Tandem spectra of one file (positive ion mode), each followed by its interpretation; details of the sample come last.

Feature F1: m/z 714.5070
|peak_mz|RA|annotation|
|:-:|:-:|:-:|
|79.0543|11|C6H7+|
|81.0699|19|C6H9+|
|83.0855|8|C6H11+|
|85.1012|8|C6H13+|
|91.0541|5|C7H7+|
|93.0698|15|C7H9+|
|95.0854|22|C7H11+|
|97.1011|5|C7H13+|
|107.0853|8|C8H11+|
|109.1010|12|C8H13+|
|121.1010|10|C9H13+|
|123.1166|5|C9H15+|
|135.1166|6|C10H15+|
|573.4871|100|C37H65O4+|
Level 3: PE 34:3 | C39H72NO8P | [M+H]+. Retention 5.3 min.

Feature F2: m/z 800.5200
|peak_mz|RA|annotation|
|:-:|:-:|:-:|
|79.0543|6|C6H7+|
|81.0700|5|C6H9+|
|86.0964|48|C5H12N+|
|93.0699|7|C7H9+|
|95.0854|7|C7H11+|
|107.0858|5|C8H11+|
|138.1394|5||
|146.9816|100|C2H5NaO4P+|
|184.0734|23||
|545.6661|5||
|595.4670|7||
|617.4511|59||
|741.4426|22|C41H67NaO8P+ loss of C3H9N|
|800.5192|19|C44H76NNaO8P+ (precursor)|
Likely formula C44H76NO8P ([M+Na]+, ion C44H76NNaO8P+). Class: Glycerophospholipids. (p = 0.95). Retention 5.3 min.

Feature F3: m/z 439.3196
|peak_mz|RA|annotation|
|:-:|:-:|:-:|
|81.0700|14|C6H9+|
|93.0697|10|C7H9+|
|95.0854|29|C7H11+|
|107.0855|10|C8H11+|
|109.1011|12|C8H13+|
|119.0856|7|C9H11+|
|133.1013|7|C10H13+|
|137.1324|14|C10H17+|
|187.1115|7|C13H15O+|
|201.1270|10|C14H17O+|
|285.1844|7|C19H25O2+|
|403.2984|8|C29H39O+ loss of 2 H2O|
|421.3093|27|C29H41O2+ loss of H2O|
|439.3200|100|C29H43O3+ (precursor)|
Composition C29H43O3+; not identified further. (p = 1.00). Retention 5.3 min.

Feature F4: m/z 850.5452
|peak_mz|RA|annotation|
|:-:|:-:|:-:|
|79.0544|8|C6H7+|
|81.0699|18|C6H9+|
|83.0856|4||
|85.1012|7|C6H13+|
|93.0698|10|C7H9+|
|95.0854|20|C7H11+|
|107.0855|9|C8H11+|
|109.1012|9|C8H13+|
|119.0853|3||
|121.1012|9|C9H13+|
|133.1010|3||
|184.0732|14||
|239.2360|3||
|573.4874|100|C37H65O4+|
[M+NH4]+ of PI 34:3, C43H77O13P (rule-based lipid annotation). Retention 5.3 min.

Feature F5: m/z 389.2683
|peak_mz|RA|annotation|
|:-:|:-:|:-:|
|109.1011|31|C8H13+|
|121.1009|13|C9H13+|
|159.1170|13|C12H15+|
|167.0555|28||
|177.1272|100|C12H17O+|
|223.0640|35||
|225.0429|52||
|227.0224|12||
|237.1474|29|C14H21O3+|
|293.2260|23|C22H29+ loss of C2H8O4|
|299.0610|37||
|311.2363|36|C22H31O+ loss of C2H6O3|
|329.2467|11|C22H33O2+ loss of C2H4O2|
|389.2677|78|C24H37O4+ (precursor)|
Composition C24H37O4+; not identified further. (p = 0.92). Retention 5.3 min.

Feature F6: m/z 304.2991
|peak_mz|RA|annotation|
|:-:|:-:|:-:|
|91.0541|46|C7H7+|
|212.2370|28|C14H30N+ loss of C7H8|
|304.2991|100|C21H38N+ (precursor)|
Composition C21H38N+; not identified further. Class: Benzene and substituted derivatives. (p = 1.00). Retention 5.3 min.

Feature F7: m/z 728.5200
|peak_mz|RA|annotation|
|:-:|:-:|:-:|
|81.0700|4|C6H9+|
|86.0964|14|C5H12N+|
|93.0699|3||
|95.0855|4|C7H11+|
|121.1011|3||
|124.9996|7|C2H6O4P+|
|184.0731|100|C5H15NO4P+|
|599.5024|11|C39H67O4+|
phosphatidylcholine; PC 32:3; C40H74NO8P; [M+H]+. Sum composition; the individual chains are not resolved. Retention 5.3 min.

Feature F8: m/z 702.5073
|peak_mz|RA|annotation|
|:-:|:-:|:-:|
|79.0543|9|C6H7+|
|81.0699|18|C6H9+|
|83.0855|9|C6H11+|
|85.1011|8|C6H13+|
|93.0698|13|C7H9+|
|95.0854|22|C7H11+|
|107.0854|9|C8H11+|
|109.1010|12|C8H13+|
|121.1010|9|C9H13+|
|123.1166|5|C9H15+|
|135.1167|6|C10H15+|
|169.0258|8|C4H10O5P+|
|184.0731|7|C5H15NO4P+|
|573.4871|100|C37H65O4+|
Composition C38H73NO8P+; not identified further. Class: Glycerophospholipids. (p = 0.99). Retention 5.3 min.

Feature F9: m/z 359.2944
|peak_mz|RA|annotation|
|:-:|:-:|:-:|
|81.0699|31|C6H9+|
|93.0698|28|C7H9+|
|95.0854|31|C7H11+|
|105.0696|23|C8H9+|
|107.0854|21|C8H11+|
|109.1011|18|C8H13+|
|119.0854|18|C9H11+|
|121.1010|66|C9H13+|
|123.1165|18|C9H15+|
|133.1013|24|C10H13+|
|135.1166|32|C10H15+|
|147.1168|17|C11H15+|
|205.1950|18|C15H25+|
|359.2941|100|C24H39O2+ (precursor)|
Composition C24H39O2+; not identified further. Class: Steroids and steroid derivatives. (p = 1.00). Retention 5.3 min.

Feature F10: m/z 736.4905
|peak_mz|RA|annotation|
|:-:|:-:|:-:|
|79.0543|18|C6H7+|
|81.0699|22|C6H9+|
|91.0541|12|C7H7+|
|93.0697|27|C7H9+|
|95.0854|18|C7H11+|
|105.0698|9|C8H9+|
|107.0853|11|C8H11+|
|109.1009|9|C8H13+|
|120.9659|39||
|121.1009|20|C9H13+|
|164.0081|40||
|573.4875|10|C37H65O4+|
|595.4708|100|C39H63O4+|
|693.4420|9||
Level 3: PE 36:6 | C41H70NO8P | [M+H]+. Sum composition; the individual chains are not resolved. Retention 5.4 min.

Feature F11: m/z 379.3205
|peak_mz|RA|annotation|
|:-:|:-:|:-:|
|81.0699|50|C6H9+|
|83.0855|28|C6H11+|
|91.0541|24|C7H7+|
|93.0698|41|C7H9+|
|95.0854|67|C7H11+|
|97.1010|24|C7H13+|
|109.1011|40|C8H13+|
|119.0854|82|C9H11+|
|121.1010|100|C9H13+|
|123.1167|26|C9H15+|
|135.1168|26|C10H15+|
|137.0958|37|C9H13O+|
|223.2056|35||
|361.3093|66|C24H41O2+ loss of H2O|
Level 3: related to FA 20:2, with +C4H6O (+70.0419 Da). Likely C24H42O3, observed as [M+H]+. Treat the relationship as a lead only. Retention 5.4 min.

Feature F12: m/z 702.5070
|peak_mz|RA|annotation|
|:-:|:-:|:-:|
|79.0543|11|C6H7+|
|81.0699|19|C6H9+|
|83.0856|8|C6H11+|
|85.1012|9|C6H13+|
|91.0541|5|C7H7+|
|93.0698|15|C7H9+|
|95.0854|25|C7H11+|
|97.1011|6|C7H13+|
|107.0854|9|C8H11+|
|109.1011|13|C8H13+|
|121.1010|11|C9H13+|
|135.1166|7|C10H15+|
|169.0258|10|C4H10O5P+|
|573.4871|100|C37H65O4+|
Composition C38H73NO8P+; not identified further. Class: Glycerophospholipids. (p = 0.99). Retention 5.4 min.

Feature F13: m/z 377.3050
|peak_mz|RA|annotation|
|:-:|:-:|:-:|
|79.0543|32|C6H7+|
|81.0700|86|C6H9+|
|91.0541|35|C7H7+|
|93.0698|57|C7H9+|
|95.0854|93|C7H11+|
|107.0853|37|C8H11+|
|109.1011|49|C8H13+|
|119.0854|100|C9H11+|
|121.1010|95|C9H13+|
|133.1010|35|C10H13+|
|135.1166|31|C10H15+|
|137.0958|49|C9H13O+|
|145.1010|32|C11H13+|
|359.2944|52|C24H39O2+ loss of H2O|
Composition C24H41O3+; not identified further. (p = 1.00). Retention 5.4 min.

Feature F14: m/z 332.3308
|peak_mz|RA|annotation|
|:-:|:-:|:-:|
|85.1012|2||
|91.0542|56|C7H7+|
|119.0854|10|C9H11+|
|134.0964|1||
|136.1119|35|C9H14N+|
|212.2366|1||
|240.2683|15|C16H34N+ loss of C7H8|
|332.3307|100|C23H42N+ (precursor)|
Composition C23H42N+; not identified further. Class: Benzene and substituted derivatives. (p = 1.00). Retention 5.4 min.

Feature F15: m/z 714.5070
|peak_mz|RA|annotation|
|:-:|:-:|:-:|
|79.0543|10|C6H7+|
|81.0700|18|C6H9+|
|83.0856|8|C6H11+|
|85.1012|8|C6H13+|
|91.0541|5|C7H7+|
|93.0698|15|C7H9+|
|95.0854|23|C7H11+|
|107.0854|8|C8H11+|
|109.1011|12|C8H13+|
|121.1010|10|C9H13+|
|123.1167|5|C9H15+|
|135.1166|6|C10H15+|
|304.2626|5|C20H34NO+|
|573.4872|100|C37H65O4+|
Fragments are those of a phosphatidylethanolamine. Mass fits PE 34:3, C39H72NO8P, as [M+H]+. Retention 5.5 min.

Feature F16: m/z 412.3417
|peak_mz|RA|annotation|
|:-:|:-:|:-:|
|81.0700|20|C6H9+|
|83.0856|17|C6H11+|
|85.0648|26|C5H9O+|
|95.0854|22|C7H11+|
|97.1011|21|C7H13+|
|99.0804|16|C6H11O+|
|109.1011|18|C8H13+|
|121.1010|36|C9H13+|
|123.1166|18|C9H15+|
|203.1793|29|C15H23+|
|257.2106|100|C15H29O3+|
|359.2942|63|C24H39O2+ loss of 2 H2O + NH3|
|377.3048|83|C24H41O3+ loss of H2O + NH3|
|395.3152|52|C24H43O4+ loss of NH3|
Composition C24H46NO4+; not identified further. (p = 0.96). Retention 5.5 min.

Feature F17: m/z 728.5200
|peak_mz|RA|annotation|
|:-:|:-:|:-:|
|79.0543|4||
|81.0700|7|C6H9+|
|83.0856|2||
|86.0964|11|C5H12N+|
|93.0698|7|C7H9+|
|95.0855|7|C7H11+|
|107.0855|4||
|109.1010|4|C8H13+|
|121.1012|4|C9H13+|
|124.9995|7|C2H6O4P+|
|135.1168|3||
|184.0731|100|C5H15NO4P+|
|573.4868|3||
|599.5022|21|C39H67O4+|
Level 3: PC 32:3 | C40H74NO8P | [M+H]+. Only the total of carbons and double bonds is known. Retention 5.5 min.

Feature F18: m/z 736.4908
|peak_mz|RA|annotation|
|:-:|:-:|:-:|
|79.0543|19|C6H7+|
|81.0700|24|C6H9+|
|91.0543|10|C7H7+|
|93.0697|26|C7H9+|
|95.0853|13|C7H11+|
|107.0856|17|C8H11+|
|120.9659|53||
|121.1009|20|C9H13+|
|135.1169|10|C10H15+|
|164.0082|50|C2H8NNaO4P+|
|304.2635|11|C20H34NO+|
|573.4850|16||
|595.4710|100||
|736.4877|10|C39H72NNaO8P+ (precursor)|
Composition C39H72NNaO8P+; not identified further. (p = 0.92). Retention 5.5 min.

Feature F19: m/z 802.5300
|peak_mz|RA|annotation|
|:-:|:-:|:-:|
|79.0544|4||
|81.0702|7|C6H9+|
|86.0965|44|C5H12N+|
|93.0699|3||
|95.0855|10|C7H11+|
|105.0701|3||
|109.1012|3||
|146.9816|100|C2H5NaO4P+|
|184.0732|81||
|331.2626|8|C22H35O2+|
|597.4836|8||
|619.4705|51||
|743.4622|22|C41H69NaO8P+ loss of C3H9N|
|802.5306|14|C44H78NNaO8P+ (precursor)|
Lipid PC 36:5 (C44H78NO8P, [M+Na]+); chains and positions are not fixed. (p = 0.92). Retention 5.5 min.

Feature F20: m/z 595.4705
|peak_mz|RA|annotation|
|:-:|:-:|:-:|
|79.0543|72|C6H7+|
|81.0699|87|C6H9+|
|91.0541|39|C7H7+|
|93.0698|100|C7H9+|
|95.0855|65|C7H11+|
|105.0695|32|C8H9+|
|107.0854|70|C8H11+|
|109.1015|26|C8H13+|
|119.0855|31|C9H11+|
|121.1010|67|C9H13+|
|131.0852|29|C10H11+|
|133.1013|24|C10H13+|
|135.1163|39|C10H15+|
|595.4712|98|C39H63O4+ (precursor)|
Composition C39H63O4+; not identified further. (p = 1.00). Retention 5.5 min.

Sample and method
Organism: Cucumis melo
Acquired on: Q Exactive
Preparation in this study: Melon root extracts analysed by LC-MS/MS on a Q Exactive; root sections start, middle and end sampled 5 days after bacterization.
Time: 5 days
Material: root, start section
Treatment: Bacillus velezensis FZB42
Genotype: FZB42 bmyA mutant
Study: bacterized roots
